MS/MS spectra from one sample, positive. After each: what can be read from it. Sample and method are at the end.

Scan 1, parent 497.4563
high, over 30%: 81.0705 [C6H9+] 95.0860 [C7H11+] 109.1015 [C8H13+] 121.1013 | mid, 10 to 30%: 83.0861 [C6H11+] 97.1016 [C7H13+] 123.1170 [C9H15+] 135.1168 [C10H15+] 425.4137 [C31H53+ (loss of H8O4)] 443.4245 [C31H55O+ (loss of 3 H2O)]
Composition C31H61O4+; not identified further. (p = 0.99). tR 10.7 min.

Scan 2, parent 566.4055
high, over 30%: 236.1492 [C10H22NO5+] 548.3949 [C32H54NO6+ (loss of H2O)] 566.4048 [C32H56NO7+ precursor] | mid, 10 to 30%: 119.0857 [C9H11+] 121.1014 144.1020 [C7H14NO2+] 331.2632 [C22H35O2+] | low, up to 10%: 93.0703 [C7H9+] 107.0858 [C8H11+] 135.1169 [C10H15+]
Tentative composition C32H56NO7+. (p = 0.50). tR 10.7 min.

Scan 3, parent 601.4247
high, over 30%: 93.0703 [C7H9+] 105.0702 [C8H9+] 107.0858 [C8H11+] 109.1014 [C8H13+] 119.0857 [C9H11+] 121.1013 133.1013 [C10H13+] 135.1169 [C10H15+] 145.1012 [C11H13+] 157.1012 [C12H13+]
Composition C40H57O4+; not identified further. Likely class: Prenol lipids. (p = 1.00). tR 10.7 min.

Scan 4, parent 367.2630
high, over 30%: 93.0703 [C7H9+] 105.0702 [C8H9+] 107.0858 [C8H11+] 119.0857 [C9H11+] 121.1013 131.0856 [C10H11+] 133.1012 [C10H13+] 145.1011 [C11H13+] 157.1011 [C12H13+] 161.0960 [C11H13O+]
Composition C25H35O2+; not identified further. (p = 0.99). tR 10.7 min.
Candidates, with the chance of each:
CC(C=O)=CC=CC=C(C)C=CC=C(C)C=CC1C(C)=CC(O)CC1(C)C as [M+H]+ (0.19)
CC(C=O)=CC=CC=C(C)C=CC=C(C)C=CC1(O)C(C)(C)CCCC1(C)O as [M+H-H2O]+ (0.08)
something else (0.73)

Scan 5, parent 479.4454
high, over 30%: 81.0704 [C6H9+] 95.0859 [C7H11+] 109.1014 [C8H13+] 121.1013 | mid, 10 to 30%: 83.0860 [C6H11+] 93.0703 [C7H9+] 97.1016 [C7H13+] 123.1169 [C9H15+] 135.1168 [C10H15+] 425.4138 [C31H53+ (loss of 3 H2O)]
Composition C31H59O3+; not identified further. (p = 0.99). tR 10.6 min.

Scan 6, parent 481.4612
high, over 30%: 81.0704 [C6H9+] 83.0861 [C6H11+] 95.0859 [C7H11+] 97.1015 [C7H13+] 109.1014 [C8H13+] 123.1169 [C9H15+] | mid, 10 to 30%: 111.1171 [C8H15+] 121.1013 135.1168 [C10H15+] 137.1324 [C10H17+]
Composition C31H61O3+; not identified further. (p = 0.99). tR 10.7 min.
Candidates, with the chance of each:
19,27-dimethyl-28-oxononacosanoic acid, CC(=O)C(C)CCCCCCCC(C)CCCCCCCCCCCCCCCCCC(=O)O as [M+H]+ (0.06)
cyclohentriacontane-1,1,2,2-tetrol, OC1(O)CCCCCCCCCCCCCCCCCCCCCCCCCCCCCC1(O)O as [M+H-H2O]+ (0.04)
something else (0.90)

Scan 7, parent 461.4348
high, over 30%: 81.0705 [C6H9+] 95.0859 [C7H11+] 109.1014 [C8H13+] 121.1013 | mid, 10 to 30%: 83.0861 [C6H11+] 93.0703 [C7H9+] 97.1016 [C7H13+] 123.1169 [C9H15+] 135.1168 [C10H15+] 425.4139 [C31H53+ (loss of 2 H2O)]
Composition C31H57O2+; not identified further. (p = 0.99). tR 10.6 min.

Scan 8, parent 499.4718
high, over 30%: 81.0704 [C6H9+] 83.0861 [C6H11+] 95.0859 [C7H11+] 97.1016 [C7H13+] 109.1014 [C8H13+] 123.1169 [C9H15+] | mid, 10 to 30%: 111.1171 [C8H15+] 121.1013 135.1168 [C10H15+] 445.4402 [C31H57O+ (loss of 3 H2O)]
Composition C31H63O4+; not identified further. (p = 1.00). tR 10.7 min.

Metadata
Source given for the study: environmental samples
Acquired on: Q Exactive
Preparation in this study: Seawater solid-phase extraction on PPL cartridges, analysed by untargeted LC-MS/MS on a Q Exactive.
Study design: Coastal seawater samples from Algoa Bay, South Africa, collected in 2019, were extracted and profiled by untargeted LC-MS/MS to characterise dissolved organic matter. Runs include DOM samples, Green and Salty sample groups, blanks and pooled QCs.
Sample metadata: extract: PPL solid-phase extraction; material: coastal sea water DOM
Title: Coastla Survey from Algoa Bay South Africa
